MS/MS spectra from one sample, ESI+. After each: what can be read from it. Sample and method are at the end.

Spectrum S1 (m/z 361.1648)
{"peaks": [[69.071,291,"C5H9+"],[93.071,348,"C7H9+"],[95.086,275,"C7H11+"],[109.065,260,"C7H9O+"],[119.086,330,"C9H11+"],[123.081,249],[145.101,291,"C11H13+"],[157.101,343,"C12H13+"],[169.102,248,"C13H13+ (C7H12O6 lost)"],[173.096,282,"C12H13O+ (C8H12O5 lost)"],[187.112,249,"C13H15O+ (C7H10O5 lost)"],[199.112,323,"C14H15O+ (C6H10O5 lost)"],[211.112,250,"C15H15O+ (C5H10O5 lost)"],[213.128,271,"C15H17O+ (C5H8O5 lost)"],[227.108,321,"C15H15O2+ (C5H10O4 lost)"],[227.143,277,"C16H19O+ (C4H6O5 lost)"],[241.124,300,"C16H17O2+ (C4H8O4 lost)"],[255.138,549,"C17H19O2+ (C3H6O4 lost)"],[257.153,271,"C17H21O2+ (C3H4O4 lost)"],[269.117,278,"C17H17O3+ (C3H8O3 lost)"],[269.154,273,"C18H21O2+ (C2H4O4 lost)"],[283.133,387,"C18H19O3+ (C2H6O3 lost)"],[301.144,661,"C18H21O4+ (C2H4O2 lost)"],[315.159,381,"C19H23O4+ (CH2O2 lost)"],[329.139,281,"C19H21O5+ (CH4O lost)"],[343.154,645,"C20H23O5+ (H2O lost)"],[343.191,275],[361.165,999,"precursor"]]}
Ion formula C20H25O6+; adduct and structure open. (p = 1.00). tR 486 s.

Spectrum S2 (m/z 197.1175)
{"peaks": [[55.019,142,"C3H3O+ (C8H14O2 lost)"],[67.055,108,"C5H7+ (C6H10O3 lost)"],[79.055,74,"C6H7+ (C5H10O3 lost)"],[81.071,122,"C6H9+ (C5H8O3 lost)"],[91.055,171,"C7H7+ (C4H10O3 lost)"],[93.070,165,"C7H9+ (C4H8O3 lost)"],[95.050,101,"C6H7O+ (C5H10O2 lost)"],[95.086,233,"C7H11+ (C4H6O3 lost)"],[97.065,86,"C6H9O+ (C5H8O2 lost)"],[101.024,145],[105.070,167,"C8H9+ (C3H8O3 lost)"],[107.086,135,"C8H11+ (C3H6O3 lost)"],[109.065,185,"C7H9O+ (C4H8O2 lost)"],[109.102,268,"C8H13+ (C3H4O3 lost)"],[119.086,403,"C9H11+ (C2H6O3 lost)"],[121.065,106,"C8H9O+ (C3H8O2 lost)"],[123.081,379],[133.101,173],[135.117,68],[137.060,211,"C8H9O2+ (C3H8O lost)"],[137.096,999,"C9H13O+ (C2H4O2 lost)"],[138.099,73],[147.080,128,"C10H11O+ (CH6O2 lost)"],[151.112,161,"C10H15O+ (CH2O2 lost)"],[161.096,117,"C11H13O+ (2 H2O lost)"],[165.091,359,"C10H13O2+ (CH4O lost)"],[179.107,298,"C11H15O2+ (H2O lost)"],[197.117,430,"precursor"]]}
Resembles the [M+H]+ spectrum of Methyl jasmonate (CCC=CCC1C(=O)CCC1CC(=O)OC, m/z 225.1485); the precursor differs by -C2H4. Formula C11H16O3, [M+H]+. The link is tentative. tR 487 s.

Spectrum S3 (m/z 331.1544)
{"peaks": [[81.071,271,"C6H9+"],[93.071,266,"C7H9+"],[95.086,271,"C7H11+"],[99.045,991,"C5H7O2+"],[105.070,245,"C8H9+"],[107.086,306,"C8H11+"],[109.065,243,"C7H9O+"],[119.086,270,"C9H11+"],[133.101,247],[157.101,250,"C12H13+ (C7H10O5 lost)"],[169.101,259,"C13H13+ (C6H10O5 lost)"],[183.117,262,"C14H15+ (C5H8O5 lost)"],[197.133,283,"C15H17+ (C4H6O5 lost)"],[211.112,370,"C15H15O+ (C4H8O4 lost)"],[215.107,252,"C14H15O2+ (C5H8O3 lost)"],[225.128,349,"C16H17O+ (C3H6O4 lost)"],[229.121,355],[239.143,275,"C17H19O+ (C2H4O4 lost)"],[243.138,302,"C16H19O2+ (C3H4O3 lost)"],[253.124,251,"C17H17O2+ (C2H6O3 lost)"],[257.156,272],[271.133,433,"C17H19O3+ (C2H4O2 lost)"],[271.169,292],[285.149,439,"C18H21O3+ (CH2O2 lost)"],[285.185,354],[313.143,352,"C19H21O4+ (H2O lost)"],[313.180,388],[331.154,999,"precursor"]]}
Ion formula C19H23O5+; adduct and structure open. (p = 1.00). tR 487 s.

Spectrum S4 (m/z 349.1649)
{"peaks": [[81.071,349,"C6H9+"],[95.086,301,"C7H11+"],[105.070,295,"C8H9+"],[119.086,334,"C9H11+"],[121.101,293],[157.101,353,"C12H13+ (C7H12O6 lost)"],[159.117,347,"C12H15+ (C7H10O6 lost)"],[171.116,310],[173.096,367,"C12H13O+ (C7H12O5 lost)"],[183.117,353,"C14H15+ (C5H10O6 lost)"],[187.112,346,"C13H15O+ (C6H10O5 lost)"],[201.091,388,"C13H13O2+ (C6H12O4 lost)"],[201.128,301,"C14H17O+ (C5H8O5 lost)"],[215.107,486,"C14H15O2+ (C5H10O4 lost)"],[225.128,352,"C16H17O+ (C3H8O5 lost)"],[229.122,545,"C15H17O2+ (C4H8O4 lost)"],[243.138,500,"C16H19O2+ (C3H6O4 lost)"],[257.116,300],[257.155,403,"C17H21O2+ (C2H4O4 lost)"],[271.134,494,"C17H19O3+ (C2H6O3 lost)"],[285.150,314,"C18H21O3+ (CH2O2 + H2O lost)"],[289.109,298,"C16H17O5+ (C3H8O lost)"],[289.145,526,"C17H21O4+ (C2H4O2 lost)"],[303.161,467,"C18H23O4+ (CH2O2 lost)"],[317.141,318,"C18H21O5+ (CH4O lost)"],[331.155,553,"C19H23O5+ (H2O lost)"],[331.192,364],[349.166,999,"precursor"]]}
Ion formula C19H25O6+; adduct and structure open. (p = 1.00). tR 489 s.

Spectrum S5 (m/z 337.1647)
{"peaks": [[69.071,626,"C5H9+"],[81.071,408,"C6H9+"],[107.086,612,"C8H11+"],[119.086,434,"C9H11+"],[123.081,456],[133.101,392],[135.080,452,"C9H11O+"],[145.101,473,"C11H13+ (C7H12O6 lost)"],[159.117,430,"C12H15+ (C6H10O6 lost)"],[161.096,451,"C11H13O+ (C7H12O5 lost)"],[171.117,421,"C13H15+ (C5H10O6 lost)"],[187.112,509,"C13H15O+ (C5H10O5 lost)"],[189.091,437,"C12H13O2+ (C6H12O4 lost)"],[199.112,402,"C14H15O+ (C4H10O5 lost)"],[203.107,501,"C13H15O2+ (C5H10O4 lost)"],[205.123,399,"C13H17O2+ (C5H8O4 lost)"],[217.086,423,"C13H13O3+ (C5H12O3 lost)"],[217.122,604,"C14H17O2+ (C4H8O4 lost)"],[231.102,420,"C14H15O3+ (C4H10O3 lost)"],[231.138,483,"C15H19O2+ (C3H6O4 lost)"],[241.123,396,"C16H17O2+ (C2H8O4 lost)"],[245.116,494],[259.132,614,"C16H19O3+ (C2H6O3 lost)"],[277.108,410,"C15H17O5+ (C3H8O lost)"],[277.142,516],[291.159,509,"C17H23O4+ (CH2O2 lost)"],[319.154,729,"C18H23O5+ (H2O lost)"],[337.165,999,"precursor"]]}
Ion C18H25O6+, likely [M+H]+ of C18H24O6; structure open. (p = 0.78). tR 490 s.

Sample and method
Listed for the study as a whole: Synechococcus, environmental samples
Acquired on: Q Exactive
Material: marine DOM
Method: Pos mode, MS2
Data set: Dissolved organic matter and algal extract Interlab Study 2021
